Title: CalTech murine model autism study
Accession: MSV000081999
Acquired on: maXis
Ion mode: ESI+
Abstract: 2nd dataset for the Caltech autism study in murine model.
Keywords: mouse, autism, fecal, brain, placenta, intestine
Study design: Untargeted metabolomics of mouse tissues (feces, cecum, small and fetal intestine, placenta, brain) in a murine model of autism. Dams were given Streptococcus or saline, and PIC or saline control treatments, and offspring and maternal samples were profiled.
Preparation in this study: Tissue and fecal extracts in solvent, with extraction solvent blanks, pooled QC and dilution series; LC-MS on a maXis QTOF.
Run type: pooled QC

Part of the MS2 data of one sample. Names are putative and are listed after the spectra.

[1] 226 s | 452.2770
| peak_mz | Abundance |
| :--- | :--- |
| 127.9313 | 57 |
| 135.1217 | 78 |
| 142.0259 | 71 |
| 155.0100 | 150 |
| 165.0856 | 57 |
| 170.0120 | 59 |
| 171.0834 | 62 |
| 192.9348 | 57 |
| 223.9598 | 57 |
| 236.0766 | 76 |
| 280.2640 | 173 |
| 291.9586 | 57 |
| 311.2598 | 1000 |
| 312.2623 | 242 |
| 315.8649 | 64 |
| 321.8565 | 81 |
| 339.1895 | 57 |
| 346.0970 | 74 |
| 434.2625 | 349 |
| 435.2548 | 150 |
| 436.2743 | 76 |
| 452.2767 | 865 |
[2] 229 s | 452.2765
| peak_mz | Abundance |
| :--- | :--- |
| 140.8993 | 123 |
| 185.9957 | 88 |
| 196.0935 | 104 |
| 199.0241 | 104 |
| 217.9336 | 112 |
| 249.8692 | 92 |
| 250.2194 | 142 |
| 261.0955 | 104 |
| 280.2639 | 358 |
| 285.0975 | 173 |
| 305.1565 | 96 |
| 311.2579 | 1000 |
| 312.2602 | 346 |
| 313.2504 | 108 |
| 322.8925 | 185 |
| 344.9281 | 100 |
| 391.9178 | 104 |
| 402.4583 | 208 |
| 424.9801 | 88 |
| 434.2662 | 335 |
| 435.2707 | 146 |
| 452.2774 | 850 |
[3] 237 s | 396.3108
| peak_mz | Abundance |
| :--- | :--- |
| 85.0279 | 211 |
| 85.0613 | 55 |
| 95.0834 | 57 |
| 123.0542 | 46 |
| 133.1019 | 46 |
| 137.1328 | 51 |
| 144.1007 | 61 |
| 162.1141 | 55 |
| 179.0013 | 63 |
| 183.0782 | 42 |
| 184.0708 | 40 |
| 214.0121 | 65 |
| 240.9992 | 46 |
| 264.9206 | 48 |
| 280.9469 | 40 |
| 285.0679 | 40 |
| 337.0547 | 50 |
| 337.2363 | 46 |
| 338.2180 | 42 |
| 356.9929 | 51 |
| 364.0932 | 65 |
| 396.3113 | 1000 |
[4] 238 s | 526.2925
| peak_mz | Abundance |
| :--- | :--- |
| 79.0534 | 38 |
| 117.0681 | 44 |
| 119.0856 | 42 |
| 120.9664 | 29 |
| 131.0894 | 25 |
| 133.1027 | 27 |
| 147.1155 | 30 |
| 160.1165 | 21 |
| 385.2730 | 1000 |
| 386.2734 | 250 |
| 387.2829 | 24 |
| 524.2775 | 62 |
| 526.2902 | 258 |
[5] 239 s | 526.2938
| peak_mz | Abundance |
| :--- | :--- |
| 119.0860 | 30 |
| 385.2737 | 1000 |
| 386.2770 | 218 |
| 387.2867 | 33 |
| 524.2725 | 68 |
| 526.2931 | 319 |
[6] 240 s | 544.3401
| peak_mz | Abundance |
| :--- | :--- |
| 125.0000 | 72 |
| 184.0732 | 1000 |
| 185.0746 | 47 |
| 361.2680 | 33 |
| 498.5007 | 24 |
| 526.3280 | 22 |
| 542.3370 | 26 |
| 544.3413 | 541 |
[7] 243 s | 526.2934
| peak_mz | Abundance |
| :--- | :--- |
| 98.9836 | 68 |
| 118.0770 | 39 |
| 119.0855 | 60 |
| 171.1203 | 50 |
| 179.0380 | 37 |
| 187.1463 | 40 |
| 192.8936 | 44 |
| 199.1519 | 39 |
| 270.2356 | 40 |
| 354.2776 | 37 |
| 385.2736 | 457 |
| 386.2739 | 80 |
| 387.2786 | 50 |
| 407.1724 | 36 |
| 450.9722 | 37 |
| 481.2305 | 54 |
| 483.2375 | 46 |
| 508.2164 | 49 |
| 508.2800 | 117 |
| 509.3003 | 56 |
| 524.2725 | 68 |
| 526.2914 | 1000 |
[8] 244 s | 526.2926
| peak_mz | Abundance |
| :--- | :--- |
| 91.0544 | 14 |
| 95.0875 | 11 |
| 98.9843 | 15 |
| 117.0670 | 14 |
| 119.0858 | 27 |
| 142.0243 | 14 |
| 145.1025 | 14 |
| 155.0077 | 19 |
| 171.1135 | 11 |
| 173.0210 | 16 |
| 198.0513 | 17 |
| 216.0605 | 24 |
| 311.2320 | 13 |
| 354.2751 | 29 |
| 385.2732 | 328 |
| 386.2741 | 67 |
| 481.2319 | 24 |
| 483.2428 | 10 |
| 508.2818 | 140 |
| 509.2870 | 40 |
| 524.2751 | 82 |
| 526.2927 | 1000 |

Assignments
1 (452.2770): Level 3: LPE 16:1 | C21H42NO7P | [M+H]+.
Peak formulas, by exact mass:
452.2767 C21H43NO7P+ precursor
280.2640 C18H34NO+ loss of C3H9O6P
155.0100 C3H8O5P+
142.0259 C2H9NO4P+
2 (452.2765): LPE 16:1, C21H42NO7P, [M+H]+; lysophosphatidylethanolamine by its class-specific fragments.
Peak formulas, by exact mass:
452.2774 C21H43NO7P+ precursor
434.2662 C21H41NO6P+ loss of H2O
311.2579 C19H35O3+ loss of C2H8NO4P
280.2639 C18H34NO+ loss of C3H9O6P
185.9957 C6H5NO4P+
3 (396.3108): Lipid: CAR 16:2 (C23H41NO4, [M+H]+).
Peak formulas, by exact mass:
396.3113 C23H42NO4+ precursor
337.2363 C20H33O4+ loss of C3H9N
144.1007 C7H14NO2+
137.1328 C10H17+
133.1019 C10H13+
85.0279 C4H5O2+
4 (526.2925): Level 3: LPE 22:6 | C27H44NO7P | [M+H]+.
Peak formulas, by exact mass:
526.2902 C27H45NO7P+ precursor
385.2730 C25H37O3+ loss of C2H8NO4P
119.0856 C9H11+
5 (526.2938): Lipid: LPE 22:6 (C27H44NO7P, [M+H]+).
Peak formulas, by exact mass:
526.2931 C27H45NO7P+ precursor
385.2737 C25H37O3+ loss of C2H8NO4P
6 (544.3401): Likely formula C28H50NO7P ([M+H]+, ion C28H51NO7P+).
Peak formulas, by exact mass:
184.0732 C5H15NO4P+
125.0000 C2H6O4P+
7 (526.2934): Lipid: LPE 22:6 (C27H44NO7P, [M+H]+).
Peak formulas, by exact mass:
526.2914 C27H45NO7P+ precursor
508.2800 C27H43NO6P+ loss of H2O
385.2736 C25H37O3+ loss of C2H8NO4P
119.0855 C9H11+
98.9836 H4O4P+
8 (526.2926): [M+H]+ of LPE 22:6, C27H44NO7P (rule-based lipid annotation).
Peak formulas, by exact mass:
526.2927 C27H45NO7P+ precursor
508.2818 C27H43NO6P+ loss of H2O
481.2319 C25H38O7P+ loss of C2H7N
385.2732 C25H37O3+ loss of C2H8NO4P
198.0513 C5H13NO5P+
173.0210 C3H10O6P+
119.0858 C9H11+
98.9843 H4O4P+
91.0544 C7H7+
